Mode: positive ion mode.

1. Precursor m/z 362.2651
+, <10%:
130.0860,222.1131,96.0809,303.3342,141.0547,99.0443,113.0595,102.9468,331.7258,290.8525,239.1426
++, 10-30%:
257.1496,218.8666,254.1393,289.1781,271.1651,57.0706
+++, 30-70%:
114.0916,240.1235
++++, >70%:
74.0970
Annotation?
Ion formula C17H36N3O5+; adduct and structure open. This ion alone may not settle the call. Confidence 0.96. Retention time: 2.7 min.
Peak formulas, by exact mass: m/z 57.0706 C4H9+ | m/z 74.0970 C4H12N+ | m/z 96.0809 C6H10N+ | m/z 114.0916 C6H12NO+ | m/z 130.0860 C6H12NO2+ | m/z 141.0547 C7H9O3+

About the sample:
Source given for the study: environmental samples
Instrument: Q Exactive
Sample metadata: method: LC-MS/MS positive mode, Q Exactive; setting: shipboard incubation experiment; material: seawater dissolved organic matter (PPL extract)
Project: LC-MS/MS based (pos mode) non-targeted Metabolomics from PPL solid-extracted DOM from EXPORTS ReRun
Keywords: dom, EXPORTS, Marine Metabolomics
Repository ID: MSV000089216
